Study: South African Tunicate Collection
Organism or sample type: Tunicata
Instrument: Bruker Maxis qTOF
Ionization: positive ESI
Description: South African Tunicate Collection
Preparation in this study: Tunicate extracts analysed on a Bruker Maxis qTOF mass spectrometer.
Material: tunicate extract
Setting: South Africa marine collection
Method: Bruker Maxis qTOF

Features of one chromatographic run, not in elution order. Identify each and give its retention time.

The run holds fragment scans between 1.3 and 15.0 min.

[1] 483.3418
145.1013,9(C11H13+) 158.0825,11(C7H12NO3+) 159.1126,15(C7H15N2O2+) 169.1062,9 173.0759,9 183.1208,8 185.1309,8 199.1509,13 209.1331,25(C16H17+) 213.1653,13(C16H21+) 223.0933,9(C7H15N2O6+) 225.1620,9(C12H21N2O2+) 227.1438,23(C16H19O+) 227.1796,11(C17H23+) 229.1543,12(C11H21N2O3+) 293.2312,9(C15H33O5+) 319.2418,21(C24H31+) 320.2396,10(C23H30N+) 337.2534,29(C24H33O+) 338.2596,8 358.2325,14 412.2848,71(C26H38NO3+ (loss of H9NO3)) 413.2852,38 414.2890,10 428.2955,8 430.2938,100(C26H40NO4+ (loss of 2 H2O + NH3)) 431.2952,20 432.3053,8 448.3060,38(C26H42NO5+ (loss of H2O + NH3)) 449.3092,23 464.2634,7 466.3150,62(C26H44NO6+ (loss of NH3)) 467.3157,10 468.3220,12 476.2834,9 481.2598,9
Result: [M+NH4]+ of C26H43NO6: glycocholic acid, CC(CCC(=O)NCC(=O)O)C1CCC2C3C(O)CC4CC(O)CCC4(C)C3CC(O)C12C, or an isomer much like it. Class: Steroids and steroid derivatives. Confidence 0.94. RT 5.6 min.
Candidates for C26H43NO6 [M+NH4]+, with the chance of each: glycocholic acid, CC(CCC(=O)NCC(=O)O)C1CCC2C3C(O)CC4CC(O)CCC4(C)C3CC(O)C12C, p=45% | CC(CCC(=O)NCC(=O)O)C1CCC2C3(O)CCC4CC(O)CCC4(C)C3CC(O)C12C, p=7% | CC(CCC(=O)NCC(=O)O)C1CCC2C3CC(O)C4CC(O)CCC4(C)C3CC(O)C12C, p=4% | not listed, p=44%

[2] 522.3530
57.0281,4 85.9713,3 104.1069,19(C5H14NO+) 105.1111,6 112.9917,3 122.0716,3 125.0013,7(C2H6O4P+) 138.0686,3 163.0176,3 169.0784,3 184.0745,63 185.0788,6 186.0788,3 207.1713,3 251.1996,8(C16H27O2+) 252.2038,3 253.2310,3 267.2664,4 289.1493,5 290.6799,4 293.2098,5 295.2231,4 301.1396,6(C11H26O7P+) 327.1933,3(C14H32O6P+) 351.3372,4 366.1365,3 396.2706,4 396.3102,4(C23H42NO4+) 409.7730,3 423.3280,3 440.7281,4 504.3459,5(C26H51NO6P+ (loss of H2O)) 505.3587,3 506.2921,4 519.3517,4 522.3574,100(precursor)
Result: Level 3: LPC 18:1 | C26H52NO7P | [M+H]+. RT 7.8 min.

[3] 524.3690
104.1066,27(C5H14NO+) 125.0023,19 166.0647,5(C12H8N+) 183.1362,5 184.0742,98 185.0764,5 239.2002,8(C15H27O2+) 258.1091,8(C8H21NO6P+) 297.2422,10(C18H33O3+) 298.2446,6 301.1405,7(C11H26O7P+) 302.1481,5 341.3042,5(C21H41O3+) 506.3539,6 521.3450,15 522.3559,15 522.3927,40 524.3716,100(precursor)
Result: LPC 18:0, C26H54NO7P, [M+H]+; lysophosphatidylcholine by its class-specific fragments. Branching and the place of the chain on the backbone are not determined. RT 8.4 min.

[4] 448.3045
107.0830,7 119.0850,6(C9H11+) 121.0983,6 125.1031,7 135.1174,7(C10H15+) 145.0995,6 147.1133,10 157.1088,11 159.1156,11 160.1277,7 170.1072,8 171.1199,12 175.1125,6(C12H15O+) 183.1151,6 185.0908,8 185.1330,13(C14H17+) 188.1487,7 199.1488,19(C15H19+) 209.1323,14(C16H17+) 211.1526,7 213.1628,9(C16H21+) 218.1631,8 227.1432,16(C16H19O+) 227.1786,9(C17H23+) 228.1879,12 239.1874,6 241.1573,10(C17H21O+) 277.1912,11 296.2473,7 319.2455,16 337.2509,49(C24H33O+) 412.2837,100(C26H38NO3+ (loss of 2 H2O)) 413.2855,46 414.2991,19 430.2957,53(C26H40NO4+ (loss of H2O)) 431.3062,22
Result: Ion formula C26H42NO5+; adduct and structure open. Class: Steroids and steroid derivatives. Confidence 1.00. RT 5.7 min.

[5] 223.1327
91.0585,2 97.0625,2 105.0689,2(C8H9+) 106.0714,2 109.0632,2 114.9947,2 117.0695,2(C9H9+) 120.0974,2 121.0310,1 121.1027,2(C9H13+) 125.0598,2(C7H9O2+ (loss of C6H10O)) 135.0448,4(C8H7O2+ (loss of C5H12O)) 135.0825,4 135.1142,3 136.1172,2 144.0942,2 149.0253,7 149.0603,8(C9H9O2+ (loss of C4H10O)) 149.1347,5 159.1170,7(C12H15+ (loss of CH2O2 + H2O)) 162.1044,1 165.0912,2(C10H13O2+ (loss of C3H6O)) 167.0702,2(C9H11O3+ (loss of C4H8)) 169.1033,2 177.0582,3 177.1271,13(C12H17O+ (loss of CH2O2)) 178.1278,3 187.1128,2(C13H15O+ (loss of 2 H2O)) 187.1422,2 197.1539,1 205.0952,2 205.1218,9(C13H17O2+ (loss of H2O)) 206.1242,1 207.1071,1 221.1903,3 223.1338,100(precursor)
Result: Ion formula C13H19O3+; adduct and structure open. Confidence 0.99. RT 5.7 min.
